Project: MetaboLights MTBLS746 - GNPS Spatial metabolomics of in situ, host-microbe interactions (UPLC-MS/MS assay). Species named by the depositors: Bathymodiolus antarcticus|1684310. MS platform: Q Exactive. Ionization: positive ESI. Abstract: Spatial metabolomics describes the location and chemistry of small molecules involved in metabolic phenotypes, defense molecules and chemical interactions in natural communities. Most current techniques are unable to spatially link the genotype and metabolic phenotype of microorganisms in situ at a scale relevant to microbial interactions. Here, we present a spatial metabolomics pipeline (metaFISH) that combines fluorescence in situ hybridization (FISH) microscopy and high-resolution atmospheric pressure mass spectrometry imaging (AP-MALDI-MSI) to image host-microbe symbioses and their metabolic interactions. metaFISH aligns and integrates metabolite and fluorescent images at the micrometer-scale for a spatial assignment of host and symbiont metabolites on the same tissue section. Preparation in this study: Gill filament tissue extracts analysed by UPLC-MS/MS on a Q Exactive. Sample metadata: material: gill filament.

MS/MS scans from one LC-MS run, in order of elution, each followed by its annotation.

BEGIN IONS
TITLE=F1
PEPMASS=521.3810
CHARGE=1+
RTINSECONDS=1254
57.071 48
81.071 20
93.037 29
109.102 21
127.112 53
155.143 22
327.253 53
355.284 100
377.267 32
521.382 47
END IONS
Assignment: C29H54NaO6+; most likely C29H54O6 as [M+Na]+. No structure assigned.
Peak assignments: m/z 57.071 C4H9+; m/z 81.071 C6H9+; m/z 109.102 C8H13+; m/z 127.112 C8H15O+; m/z 155.143 C10H19O+; m/z 327.253 C19H35O4+; m/z 355.284 C19H40NaO4+; m/z 377.267 C21H38NaO4+; m/z 521.382 C29H54NaO6+ precursor

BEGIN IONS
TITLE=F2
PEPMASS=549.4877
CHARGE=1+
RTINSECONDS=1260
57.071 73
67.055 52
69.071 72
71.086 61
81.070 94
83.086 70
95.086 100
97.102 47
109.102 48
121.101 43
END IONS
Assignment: C35H65O4+; most likely C35H66O5 as [M+H-H2O]+. No structure assigned.
Peak assignments: m/z 57.071 C4H9+; m/z 67.055 C5H7+; m/z 69.071 C5H9+; m/z 71.086 C5H11+; m/z 81.070 C6H9+; m/z 83.086 C6H11+; m/z 95.086 C7H11+; m/z 97.102 C7H13+; m/z 109.102 C8H13+; m/z 121.101 C9H13+

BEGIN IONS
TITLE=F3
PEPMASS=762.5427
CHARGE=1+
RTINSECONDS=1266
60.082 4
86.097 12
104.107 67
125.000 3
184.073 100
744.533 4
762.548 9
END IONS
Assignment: [M+H]+ of PC O-36:7, C44H76NO7P (rule-based lipid annotation).
Peak assignments: m/z 60.082 C3H10N+; m/z 86.097 C5H12N+; m/z 104.107 C5H14NO+; m/z 184.073 C5H15NO4P+; m/z 762.548 C44H77NO7P+ precursor

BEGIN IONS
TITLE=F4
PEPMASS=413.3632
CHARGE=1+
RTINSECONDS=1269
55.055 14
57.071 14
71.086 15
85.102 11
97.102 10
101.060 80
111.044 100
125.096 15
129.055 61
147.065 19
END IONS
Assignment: C25H49O4+; most likely C25H48O4 as [M+H]+. No structure assigned.
Peak assignments: m/z 55.055 C4H7+; m/z 57.071 C4H9+; m/z 71.086 C5H11+; m/z 85.102 C6H13+; m/z 97.102 C7H13+; m/z 101.060 C5H9O2+; m/z 111.044 C6H7O2+; m/z 125.096 C8H13O+; m/z 129.055 C6H9O3+; m/z 147.065 C6H11O4+

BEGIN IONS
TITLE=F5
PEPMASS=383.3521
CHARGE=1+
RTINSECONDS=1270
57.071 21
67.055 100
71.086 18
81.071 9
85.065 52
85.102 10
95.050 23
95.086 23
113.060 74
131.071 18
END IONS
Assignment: C24H47O3+; most likely C24H46O3 as [M+H]+. No structure assigned. Class: Fatty Acyls.
Peak assignments: m/z 57.071 C4H9+; m/z 67.055 C5H7+; m/z 71.086 C5H11+; m/z 81.071 C6H9+; m/z 85.065 C5H9O+; m/z 85.102 C6H13+; m/z 95.050 C6H7O+; m/z 95.086 C7H11+; m/z 113.060 C6H9O2+; m/z 131.071 C6H11O3+

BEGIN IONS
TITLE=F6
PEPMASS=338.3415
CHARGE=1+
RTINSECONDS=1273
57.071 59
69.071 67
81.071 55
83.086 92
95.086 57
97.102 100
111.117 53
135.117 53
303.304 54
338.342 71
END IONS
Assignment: The ion is C22H44NO+. May be an in-source fragment.
Peak assignments: m/z 57.071 C4H9+; m/z 69.071 C5H9+; m/z 81.071 C6H9+; m/z 83.086 C6H11+; m/z 95.086 C7H11+; m/z 97.102 C7H13+; m/z 111.117 C8H15+; m/z 135.117 C10H15+; m/z 338.342 C22H44NO+ precursor

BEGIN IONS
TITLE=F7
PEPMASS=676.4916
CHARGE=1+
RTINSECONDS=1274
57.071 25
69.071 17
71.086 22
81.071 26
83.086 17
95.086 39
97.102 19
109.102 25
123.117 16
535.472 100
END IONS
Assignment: Fragments are those of a phosphatidylethanolamine. Mass fits PE 31:1, C36H70NO8P, as [M+H]+.
Peak assignments: m/z 57.071 C4H9+; m/z 69.071 C5H9+; m/z 71.086 C5H11+; m/z 81.071 C6H9+; m/z 83.086 C6H11+; m/z 95.086 C7H11+; m/z 97.102 C7H13+; m/z 109.102 C8H13+; m/z 123.117 C9H15+; m/z 535.472 C34H63O4+

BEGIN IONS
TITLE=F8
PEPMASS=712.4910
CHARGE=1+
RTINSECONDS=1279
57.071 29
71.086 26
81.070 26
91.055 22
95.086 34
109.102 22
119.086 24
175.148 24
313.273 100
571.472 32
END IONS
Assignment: Lipid: PE 34:4 (C39H70NO8P, [M+H]+).
Peak assignments: m/z 57.071 C4H9+; m/z 71.086 C5H11+; m/z 81.070 C6H9+; m/z 91.055 C7H7+; m/z 95.086 C7H11+; m/z 109.102 C8H13+; m/z 119.086 C9H11+; m/z 175.148 C13H19+

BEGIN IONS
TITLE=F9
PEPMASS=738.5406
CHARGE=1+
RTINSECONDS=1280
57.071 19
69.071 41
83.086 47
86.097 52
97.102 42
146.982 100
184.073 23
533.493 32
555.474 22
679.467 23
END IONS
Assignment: C40H78NNaO7P+; most likely C40H78NO7P as [M+Na]+. No structure assigned. Class: Glycerophospholipids.
Peak assignments: m/z 57.071 C4H9+; m/z 69.071 C5H9+; m/z 83.086 C6H11+; m/z 86.097 C5H12N+; m/z 97.102 C7H13+; m/z 146.982 C2H5NaO4P+; m/z 533.493 C33H66NaO3+

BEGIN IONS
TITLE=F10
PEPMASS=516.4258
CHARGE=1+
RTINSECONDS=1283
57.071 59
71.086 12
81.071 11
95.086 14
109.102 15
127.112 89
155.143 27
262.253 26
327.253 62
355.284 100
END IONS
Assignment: The ion is C29H58NO6+. Class: Glycerolipids.
Peak assignments: m/z 57.071 C4H9+; m/z 71.086 C5H11+; m/z 81.071 C6H9+; m/z 95.086 C7H11+; m/z 109.102 C8H13+; m/z 127.112 C8H15O+; m/z 155.143 C10H19O+; m/z 262.253 C18H32N+; m/z 355.284 C21H39O4+

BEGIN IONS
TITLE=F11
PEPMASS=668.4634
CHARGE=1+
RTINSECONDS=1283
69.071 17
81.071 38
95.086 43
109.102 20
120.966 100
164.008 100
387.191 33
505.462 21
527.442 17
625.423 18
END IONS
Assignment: C35H68NNaO7P+; most likely C35H68NO7P as [M+Na]+. No structure assigned.
Peak assignments: m/z 69.071 C5H9+; m/z 81.071 C6H9+; m/z 95.086 C7H11+; m/z 109.102 C8H13+; m/z 164.008 C2H8NNaO4P+; m/z 625.423 C33H63NaO7P+ (C2H5N lost)

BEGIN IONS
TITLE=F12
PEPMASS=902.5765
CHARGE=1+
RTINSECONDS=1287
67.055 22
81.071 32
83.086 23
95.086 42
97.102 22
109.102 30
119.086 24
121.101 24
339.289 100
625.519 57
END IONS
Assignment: Level 3: PI 38:5 | C47H81O13P | [M+NH4]+. Only the total of carbons and double bonds is known.
Peak assignments: m/z 67.055 C5H7+; m/z 81.071 C6H9+; m/z 83.086 C6H11+; m/z 95.086 C7H11+; m/z 97.102 C7H13+; m/z 109.102 C8H13+; m/z 119.086 C9H11+; m/z 121.101 C9H13+; m/z 625.519 C34H74O7P+

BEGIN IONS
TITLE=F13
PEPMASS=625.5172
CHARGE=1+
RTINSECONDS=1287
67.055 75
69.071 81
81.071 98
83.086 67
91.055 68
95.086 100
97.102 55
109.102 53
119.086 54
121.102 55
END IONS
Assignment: The ion is C41H69O4+.
Peak assignments: m/z 67.055 C5H7+; m/z 69.071 C5H9+; m/z 81.071 C6H9+; m/z 83.086 C6H11+; m/z 91.055 C7H7+; m/z 95.086 C7H11+; m/z 97.102 C7H13+; m/z 109.102 C8H13+; m/z 119.086 C9H11+; m/z 121.102 C9H13+

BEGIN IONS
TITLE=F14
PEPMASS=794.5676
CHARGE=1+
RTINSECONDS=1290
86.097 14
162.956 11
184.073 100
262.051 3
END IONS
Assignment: The ion is C45H81NO8P+.
Peak assignments: m/z 86.097 C5H12N+; m/z 184.073 C5H15NO4P+

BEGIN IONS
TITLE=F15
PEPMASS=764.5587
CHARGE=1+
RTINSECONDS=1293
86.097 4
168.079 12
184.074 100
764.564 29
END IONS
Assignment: Lipid: PC O-36:6 (C44H78NO7P, [M+H]+).
Peak assignments: m/z 86.097 C5H12N+; m/z 168.079 C5H15NO3P+; m/z 184.074 C5H15NO4P+; m/z 764.564 C44H79NO7P+ precursor

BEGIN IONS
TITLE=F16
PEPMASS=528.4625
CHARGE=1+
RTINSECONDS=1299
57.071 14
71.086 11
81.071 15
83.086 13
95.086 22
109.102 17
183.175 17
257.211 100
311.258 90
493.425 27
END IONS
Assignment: DG 12:0_16:1, C31H58O5, [M+NH4]+; diacylglycerol by its class-specific fragments. Chain lengths come from the fragments; sn-positions and double-bond positions are open.
Peak assignments: m/z 57.071 C4H9+; m/z 71.086 C5H11+; m/z 81.071 C6H9+; m/z 83.086 C6H11+; m/z 95.086 C7H11+; m/z 109.102 C8H13+; m/z 183.175 C12H23O+; m/z 257.211 C15H29O3+; m/z 493.425 C31H57O4+ (H2O + NH3 lost)

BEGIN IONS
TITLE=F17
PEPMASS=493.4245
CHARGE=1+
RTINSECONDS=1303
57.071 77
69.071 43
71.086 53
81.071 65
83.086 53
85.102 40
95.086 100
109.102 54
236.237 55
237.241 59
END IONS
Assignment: Best ion formula, uncertain: C31H57O4+.
Peak assignments: m/z 57.071 C4H9+; m/z 69.071 C5H9+; m/z 71.086 C5H11+; m/z 81.071 C6H9+; m/z 83.086 C6H11+; m/z 85.102 C6H13+; m/z 95.086 C7H11+; m/z 109.102 C8H13+

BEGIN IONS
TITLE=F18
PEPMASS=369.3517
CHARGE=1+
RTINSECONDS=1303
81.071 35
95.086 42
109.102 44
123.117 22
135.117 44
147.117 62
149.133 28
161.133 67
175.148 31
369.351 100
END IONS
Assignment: The ion is C27H45+.
Peak assignments: m/z 81.071 C6H9+; m/z 95.086 C7H11+; m/z 109.102 C8H13+; m/z 123.117 C9H15+; m/z 135.117 C10H15+; m/z 147.117 C11H15+; m/z 149.133 C11H17+; m/z 161.133 C12H17+; m/z 175.148 C13H19+; m/z 369.351 C27H45+ precursor

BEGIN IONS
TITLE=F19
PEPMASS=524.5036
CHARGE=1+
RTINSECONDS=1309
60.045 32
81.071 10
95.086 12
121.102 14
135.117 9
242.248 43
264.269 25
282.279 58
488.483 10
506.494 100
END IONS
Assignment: [M+H]+ of Cer 33:1;O2, C33H65NO3.
Peak assignments: m/z 60.045 C2H6NO+; m/z 81.071 C6H9+; m/z 95.086 C7H11+; m/z 121.102 C9H13+; m/z 135.117 C10H15+; m/z 242.248 C15H32NO+; m/z 264.269 C18H34N+; m/z 282.279 C18H36NO+; m/z 488.483 C33H62NO+ (2 H2O lost); m/z 506.494 C33H64NO2+ (H2O lost)

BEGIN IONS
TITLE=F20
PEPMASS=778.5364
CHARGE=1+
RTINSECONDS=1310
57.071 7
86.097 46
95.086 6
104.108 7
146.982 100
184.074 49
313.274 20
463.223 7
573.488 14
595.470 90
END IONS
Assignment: C42H78NNaO8P+; most likely C42H78NO8P as [M+Na]+. No structure assigned.
Peak assignments: m/z 57.071 C4H9+; m/z 86.097 C5H12N+; m/z 95.086 C7H11+; m/z 104.108 C5H14NO+; m/z 146.982 C2H5NaO4P+; m/z 463.223 C23H37NaO6P+

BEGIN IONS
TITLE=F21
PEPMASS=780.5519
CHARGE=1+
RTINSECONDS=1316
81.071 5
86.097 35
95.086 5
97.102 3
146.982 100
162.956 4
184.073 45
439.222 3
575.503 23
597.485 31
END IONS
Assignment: C42H80NNaO8P+; most likely C42H80NO8P as [M+Na]+. No structure assigned.
Peak assignments: m/z 81.071 C6H9+; m/z 86.097 C5H12N+; m/z 95.086 C7H11+; m/z 146.982 C2H5NaO4P+; m/z 575.503 C35H68NaO4+

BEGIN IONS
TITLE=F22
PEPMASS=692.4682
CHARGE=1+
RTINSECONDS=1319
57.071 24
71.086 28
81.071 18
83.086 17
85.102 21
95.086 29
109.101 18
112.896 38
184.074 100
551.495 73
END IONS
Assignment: Formula only (level 4): ion C39H67NO7P+; adduct uncertain.
Peak assignments: m/z 57.071 C4H9+; m/z 71.086 C5H11+; m/z 81.071 C6H9+; m/z 83.086 C6H11+; m/z 85.102 C6H13+; m/z 95.086 C7H11+; m/z 109.101 C8H13+; m/z 184.074 C5H15NO4P+

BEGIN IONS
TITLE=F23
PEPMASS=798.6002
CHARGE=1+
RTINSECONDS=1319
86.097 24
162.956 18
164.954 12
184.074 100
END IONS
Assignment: The ion is C45H85NO8P+.
Peak assignments: m/z 86.097 C5H12N+; m/z 184.074 C5H15NO4P+

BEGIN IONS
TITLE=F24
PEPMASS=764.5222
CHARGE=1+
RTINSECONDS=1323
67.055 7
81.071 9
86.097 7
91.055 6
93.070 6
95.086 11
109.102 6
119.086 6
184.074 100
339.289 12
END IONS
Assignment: The ion is C43H75NO8P+.
Peak assignments: m/z 67.055 C5H7+; m/z 81.071 C6H9+; m/z 86.097 C5H12N+; m/z 91.055 C7H7+; m/z 93.070 C7H9+; m/z 95.086 C7H11+; m/z 109.102 C8H13+; m/z 119.086 C9H11+; m/z 184.074 C5H15NO4P+

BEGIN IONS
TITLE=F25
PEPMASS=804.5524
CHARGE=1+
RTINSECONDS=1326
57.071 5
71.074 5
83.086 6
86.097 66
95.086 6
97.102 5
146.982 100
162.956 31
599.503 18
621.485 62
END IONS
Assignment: C44H80NNaO8P+; most likely C44H80NO8P as [M+Na]+. No structure assigned.
Peak assignments: m/z 57.071 C4H9+; m/z 83.086 C6H11+; m/z 86.097 C5H12N+; m/z 95.086 C7H11+; m/z 97.102 C7H13+; m/z 146.982 C2H5NaO4P+; m/z 599.503 C37H68NaO4+

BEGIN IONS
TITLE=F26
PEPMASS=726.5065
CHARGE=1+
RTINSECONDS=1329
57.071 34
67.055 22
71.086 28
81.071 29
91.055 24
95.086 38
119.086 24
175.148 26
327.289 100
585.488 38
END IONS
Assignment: Fragments are those of a phosphatidylethanolamine. Mass fits PE 35:4, C40H72NO8P, as [M+H]+.
Peak assignments: m/z 57.071 C4H9+; m/z 67.055 C5H7+; m/z 71.086 C5H11+; m/z 81.071 C6H9+; m/z 91.055 C7H7+; m/z 95.086 C7H11+; m/z 119.086 C9H11+; m/z 175.148 C13H19+

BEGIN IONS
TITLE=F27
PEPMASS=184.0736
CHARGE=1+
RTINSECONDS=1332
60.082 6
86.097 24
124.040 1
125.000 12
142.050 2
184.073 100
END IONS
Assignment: The ion is C5H15NO4P+. May be an in-source fragment.
Peak assignments: m/z 60.082 C3H10N+; m/z 86.097 C5H12N+ (H3PO4 lost); m/z 125.000 C2H6O4P+ (C3H9N lost); m/z 184.073 C5H15NO4P+ precursor

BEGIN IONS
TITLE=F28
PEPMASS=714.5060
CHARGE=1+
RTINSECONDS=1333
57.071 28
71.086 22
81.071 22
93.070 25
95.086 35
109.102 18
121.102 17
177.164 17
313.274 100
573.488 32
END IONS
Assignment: Fragments are those of a phosphatidylethanolamine. Mass fits PE 34:3, C39H72NO8P, as [M+H]+. Sum composition; the individual chains are not resolved.
Peak assignments: m/z 57.071 C4H9+; m/z 71.086 C5H11+; m/z 81.071 C6H9+; m/z 93.070 C7H9+; m/z 95.086 C7H11+; m/z 109.102 C8H13+; m/z 121.102 C9H13+; m/z 177.164 C13H21+

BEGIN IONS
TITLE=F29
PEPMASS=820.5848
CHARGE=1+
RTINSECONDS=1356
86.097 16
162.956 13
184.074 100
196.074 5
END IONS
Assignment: The ion is C47H83NO8P+.
Peak assignments: m/z 86.097 C5H12N+; m/z 184.074 C5H15NO4P+; m/z 196.074 C6H15NO4P+

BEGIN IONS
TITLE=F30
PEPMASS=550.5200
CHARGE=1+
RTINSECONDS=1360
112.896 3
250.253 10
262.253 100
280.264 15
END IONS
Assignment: C35H68NO3+; most likely C35H67NO3 as [M+H]+. No structure assigned. Class: Fatty Acyls.
Peak assignments: m/z 262.253 C18H32N+

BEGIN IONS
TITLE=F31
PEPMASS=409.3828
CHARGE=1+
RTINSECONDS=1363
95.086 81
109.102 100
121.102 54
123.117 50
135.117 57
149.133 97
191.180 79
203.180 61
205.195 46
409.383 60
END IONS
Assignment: The ion is C30H49+.
Peak assignments: m/z 95.086 C7H11+; m/z 109.102 C8H13+; m/z 121.102 C9H13+; m/z 123.117 C9H15+; m/z 135.117 C10H15+; m/z 149.133 C11H17+; m/z 191.180 C14H23+; m/z 203.180 C15H23+; m/z 205.195 C15H25+; m/z 409.383 C30H49+ precursor

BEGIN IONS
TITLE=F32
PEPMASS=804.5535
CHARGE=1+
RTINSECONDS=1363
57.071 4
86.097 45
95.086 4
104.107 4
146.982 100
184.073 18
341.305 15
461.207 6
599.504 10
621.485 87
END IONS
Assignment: C44H80NNaO8P+; most likely C44H80NO8P as [M+Na]+. No structure assigned.
Peak assignments: m/z 57.071 C4H9+; m/z 86.097 C5H12N+; m/z 95.086 C7H11+; m/z 104.107 C5H14NO+; m/z 146.982 C2H5NaO4P+; m/z 461.207 C23H35NaO6P+

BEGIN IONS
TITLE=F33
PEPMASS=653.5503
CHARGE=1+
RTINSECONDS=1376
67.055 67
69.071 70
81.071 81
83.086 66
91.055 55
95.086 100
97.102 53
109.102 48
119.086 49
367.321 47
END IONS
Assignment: The ion is C43H73O4+.
Peak assignments: m/z 67.055 C5H7+; m/z 69.071 C5H9+; m/z 81.071 C6H9+; m/z 83.086 C6H11+; m/z 91.055 C7H7+; m/z 95.086 C7H11+; m/z 97.102 C7H13+; m/z 109.102 C8H13+; m/z 119.086 C9H11+

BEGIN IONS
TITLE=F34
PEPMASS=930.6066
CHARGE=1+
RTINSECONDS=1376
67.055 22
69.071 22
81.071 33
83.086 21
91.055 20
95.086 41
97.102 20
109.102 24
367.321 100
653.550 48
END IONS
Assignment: PI 40:5, C49H85O13P, [M+NH4]+; phosphatidylinositol by its class-specific fragments.
Peak assignments: m/z 67.055 C5H7+; m/z 69.071 C5H9+; m/z 81.071 C6H9+; m/z 83.086 C6H11+; m/z 91.055 C7H7+; m/z 95.086 C7H11+; m/z 97.102 C7H13+; m/z 109.102 C8H13+; m/z 653.550 C36H78O7P+

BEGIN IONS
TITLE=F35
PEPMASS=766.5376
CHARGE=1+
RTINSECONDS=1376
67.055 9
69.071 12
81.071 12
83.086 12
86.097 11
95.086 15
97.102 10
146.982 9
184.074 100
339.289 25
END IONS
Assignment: The ion is C43H77NO8P+.
Peak assignments: m/z 67.055 C5H7+; m/z 69.071 C5H9+; m/z 81.071 C6H9+; m/z 83.086 C6H11+; m/z 86.097 C5H12N+; m/z 95.086 C7H11+; m/z 97.102 C7H13+; m/z 184.074 C5H15NO4P+

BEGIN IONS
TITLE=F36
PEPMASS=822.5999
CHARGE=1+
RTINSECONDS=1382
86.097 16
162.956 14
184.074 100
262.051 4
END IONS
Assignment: The ion is C47H85NO8P+.
Peak assignments: m/z 86.097 C5H12N+; m/z 184.074 C5H15NO4P+

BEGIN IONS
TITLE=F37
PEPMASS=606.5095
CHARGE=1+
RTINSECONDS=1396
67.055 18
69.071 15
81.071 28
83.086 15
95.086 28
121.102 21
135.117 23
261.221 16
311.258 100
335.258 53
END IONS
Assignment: Lipid: DG 16:1_18:3 (C37H64O5, [M+NH4]+). Double-bond positions are not determined.
Peak assignments: m/z 67.055 C5H7+; m/z 69.071 C5H9+; m/z 81.071 C6H9+; m/z 83.086 C6H11+; m/z 95.086 C7H11+; m/z 121.102 C9H13+; m/z 135.117 C10H15+; m/z 261.221 C18H29O+

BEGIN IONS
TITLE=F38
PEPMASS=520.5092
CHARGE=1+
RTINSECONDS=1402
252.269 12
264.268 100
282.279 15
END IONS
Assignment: [M+H-H2O]+ of Cer 18:1;O2/16:0, C34H67NO3 (rule-based lipid annotation). Double-bond positions are not determined.
Peak assignments: m/z 252.269 C17H34N+
